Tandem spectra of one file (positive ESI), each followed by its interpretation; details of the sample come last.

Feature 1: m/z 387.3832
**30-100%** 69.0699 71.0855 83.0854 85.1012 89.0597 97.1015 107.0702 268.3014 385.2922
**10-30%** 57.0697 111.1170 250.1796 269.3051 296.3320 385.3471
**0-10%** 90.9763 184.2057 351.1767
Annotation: Ion C24H51O3+, likely [M+H]+ of C24H50O3; structure open. Confidence 0.98. Retention time: 39.1 min.
Assigned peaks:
111.1170 C8H15+
107.0702 C4H11O3+
97.1015 C7H13+
85.1012 C6H13+
83.0854 C6H11+
71.0855 C5H11+
69.0699 C5H9+
57.0697 C4H9+

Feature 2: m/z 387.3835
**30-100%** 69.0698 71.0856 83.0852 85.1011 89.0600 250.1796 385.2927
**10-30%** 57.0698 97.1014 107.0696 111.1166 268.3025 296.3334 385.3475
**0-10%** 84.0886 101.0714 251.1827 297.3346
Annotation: Ion C24H51O3+, likely [M+H]+ of C24H50O3; structure open. Confidence 0.98. Retention time: 39.2 min.
Assigned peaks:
111.1166 C8H15+
107.0696 C4H11O3+
97.1014 C7H13+
85.1011 C6H13+
83.0852 C6H11+
71.0856 C5H11+
69.0698 C5H9+
57.0698 C4H9+

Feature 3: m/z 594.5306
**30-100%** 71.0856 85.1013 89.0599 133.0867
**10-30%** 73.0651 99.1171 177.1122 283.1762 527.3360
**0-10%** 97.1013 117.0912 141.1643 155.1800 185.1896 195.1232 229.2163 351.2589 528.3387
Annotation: Ion C33H72NO7+, likely [M+NH4]+ of C33H68O7; structure open. Likely class: Organooxygen compounds. Confidence 0.95. Retention time: 38.7 min.
Assigned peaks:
283.1762 C12H27O7+
229.2163 C14H29O2+
195.1232 C8H19O5+
185.1896 C12H25O+
155.1800 C11H23+
141.1643 C10H21+
117.0912 C6H13O2+
99.1171 C7H15+
97.1013 C7H13+
85.1013 C6H13+
73.0651 C4H9O+
71.0856 C5H11+
Structure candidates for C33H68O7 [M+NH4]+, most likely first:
CCCCCCCCCCCOCCOCCOCCOCCOCCOCCOCCCCCCCCCC (in silico) 0.12
something else 0.88

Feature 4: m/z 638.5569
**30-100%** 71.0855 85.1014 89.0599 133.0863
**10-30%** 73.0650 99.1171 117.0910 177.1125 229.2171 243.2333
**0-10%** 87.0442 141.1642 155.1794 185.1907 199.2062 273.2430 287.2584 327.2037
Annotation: Ion C35H76NO8+, likely [M+NH4]+ of C35H72O8; structure open. Likely class: Organooxygen compounds. Confidence 0.96. Retention time: 38.3 min.
Assigned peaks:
287.2584 C17H35O3+
273.2430 C16H33O3+
243.2333 C15H31O2+
229.2171 C14H29O2+
199.2062 C13H27O+
185.1907 C12H25O+
155.1794 C11H23+
141.1642 C10H21+
117.0910 C6H13O2+
99.1171 C7H15+
87.0442 C4H7O2+
85.1014 C6H13+
73.0650 C4H9O+
71.0855 C5H11+
Structure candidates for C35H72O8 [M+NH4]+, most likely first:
CCCCCCCCCCCOCCOCCOCCOCCOCCOCCOCCOCCCCCCCCCC (in silico) 0.13
something else 0.87

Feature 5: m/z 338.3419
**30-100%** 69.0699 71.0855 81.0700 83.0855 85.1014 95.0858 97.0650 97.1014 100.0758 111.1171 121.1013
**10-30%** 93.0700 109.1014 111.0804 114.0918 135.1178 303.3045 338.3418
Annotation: [M+H]+ of FA 22:1 amide, C22H43NO; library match, given at the level the spectrum supports. Belongs to fatty acid amide. Retention time: 39.1 min.
Assigned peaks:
338.3418 C22H44NO+ (precursor)
303.3045 C22H39+
135.1178 C10H15+
121.1013 C9H13+
114.0918 C6H12NO+
111.1171 C8H15+
111.0804 C7H11O+
109.1014 C8H13+
100.0758 C5H10NO+
97.1014 C7H13+
97.0650 C6H9O+
95.0858 C7H11+
93.0700 C7H9+
85.1014 C6H13+
83.0855 C6H11+
81.0700 C6H9+
71.0855 C5H11+
69.0699 C5H9+

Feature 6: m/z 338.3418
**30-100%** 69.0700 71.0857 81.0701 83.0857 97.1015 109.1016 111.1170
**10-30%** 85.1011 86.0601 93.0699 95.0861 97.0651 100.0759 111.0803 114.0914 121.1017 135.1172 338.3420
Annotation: FA 22:1 amide, C22H43NO, [M+H]+ (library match). The chain is known only by its carbons and double bonds. Compound class: fatty acid amide. Retention time: 39.1 min.
Assigned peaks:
338.3420 C22H44NO+ (precursor)
135.1172 C10H15+
121.1017 C9H13+
114.0914 C6H12NO+
111.1170 C8H15+
111.0803 C7H11O+
109.1016 C8H13+
100.0759 C5H10NO+
97.1015 C7H13+
97.0651 C6H9O+
95.0861 C7H11+
93.0699 C7H9+
86.0601 C4H8NO+
85.1011 C6H13+
83.0857 C6H11+
81.0701 C6H9+
71.0857 C5H11+
69.0700 C5H9+

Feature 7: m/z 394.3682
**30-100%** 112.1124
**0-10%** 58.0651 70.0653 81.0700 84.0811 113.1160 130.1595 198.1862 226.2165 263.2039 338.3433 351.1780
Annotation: Ion C25H48NO2+, likely [M+H]+ of C25H47NO2; structure open. Confidence 0.99. Retention time: 39.5 min.
Assigned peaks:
338.3433 C22H44NO+
112.1124 C7H14N+
70.0653 C4H8N+
58.0651 C3H8N+

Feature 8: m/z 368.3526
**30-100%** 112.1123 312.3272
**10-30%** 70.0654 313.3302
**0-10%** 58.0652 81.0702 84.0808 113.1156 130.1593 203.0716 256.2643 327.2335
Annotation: Ion C23H46NO2+, likely [M+H]+ of C23H45NO2; structure open. Confidence 0.99. Retention time: 39.4 min.
Assigned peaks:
312.3272 C20H42NO+
256.2643 C16H34NO+
112.1123 C7H14N+
84.0808 C5H10N+
70.0654 C4H8N+
58.0652 C3H8N+

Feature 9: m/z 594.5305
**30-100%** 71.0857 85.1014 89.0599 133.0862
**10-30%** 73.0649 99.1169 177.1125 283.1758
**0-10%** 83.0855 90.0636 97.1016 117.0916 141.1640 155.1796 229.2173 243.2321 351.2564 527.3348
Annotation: Ion C33H72NO7+, likely [M+NH4]+ of C33H68O7; structure open. Likely class: Organooxygen compounds. Confidence 0.96. Retention time: 38.7 min.
Assigned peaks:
283.1758 C12H27O7+
243.2321 C15H31O2+
229.2173 C14H29O2+
155.1796 C11H23+
141.1640 C10H21+
117.0916 C6H13O2+
99.1169 C7H15+
97.1016 C7H13+
85.1014 C6H13+
83.0855 C6H11+
73.0649 C4H9O+
71.0857 C5H11+
Structure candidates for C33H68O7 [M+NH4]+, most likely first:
CCCCCCCCCCCOCCOCCOCCOCCOCCOCCOCCCCCCCCCC (in silico) 0.12
something else 0.88

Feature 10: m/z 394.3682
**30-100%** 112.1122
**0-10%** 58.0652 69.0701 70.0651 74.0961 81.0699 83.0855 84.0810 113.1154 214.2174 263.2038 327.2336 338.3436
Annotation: Ion C25H48NO2+, likely [M+H]+ of C25H47NO2; structure open. Confidence 0.99. Retention time: 39.4 min.
Assigned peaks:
112.1122 C7H14N+
84.0810 C5H10N+
70.0651 C4H8N+
58.0652 C3H8N+

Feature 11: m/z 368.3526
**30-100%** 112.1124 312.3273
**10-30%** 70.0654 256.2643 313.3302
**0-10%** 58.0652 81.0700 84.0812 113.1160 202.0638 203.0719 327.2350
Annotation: Ion C23H46NO2+, likely [M+H]+ of C23H45NO2; structure open. Confidence 0.99. Retention time: 39.4 min.
Assigned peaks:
312.3273 C20H42NO+
256.2643 C16H34NO+
112.1124 C7H14N+
70.0654 C4H8N+
58.0652 C3H8N+

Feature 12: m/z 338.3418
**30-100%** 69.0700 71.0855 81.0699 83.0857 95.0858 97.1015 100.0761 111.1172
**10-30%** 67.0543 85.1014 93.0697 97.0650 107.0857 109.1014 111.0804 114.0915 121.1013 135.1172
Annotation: FA 22:1 amide, C22H43NO, [M+H]+ (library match). Belongs to fatty acid amide. Retention time: 39.2 min.
Assigned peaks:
135.1172 C10H15+
121.1013 C9H13+
114.0915 C6H12NO+
111.1172 C8H15+
111.0804 C7H11O+
109.1014 C8H13+
107.0857 C8H11+
100.0761 C5H10NO+
97.1015 C7H13+
97.0650 C6H9O+
95.0858 C7H11+
93.0697 C7H9+
85.1014 C6H13+
83.0857 C6H11+
81.0699 C6H9+
71.0855 C5H11+
69.0700 C5H9+
67.0543 C5H7+

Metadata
Instrument: maXis
Preparation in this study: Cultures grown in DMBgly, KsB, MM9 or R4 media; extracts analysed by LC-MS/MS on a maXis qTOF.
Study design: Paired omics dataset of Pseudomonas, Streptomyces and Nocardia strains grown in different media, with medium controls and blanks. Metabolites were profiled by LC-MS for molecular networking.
Run type: medium control
Medium: DMBgly
Title: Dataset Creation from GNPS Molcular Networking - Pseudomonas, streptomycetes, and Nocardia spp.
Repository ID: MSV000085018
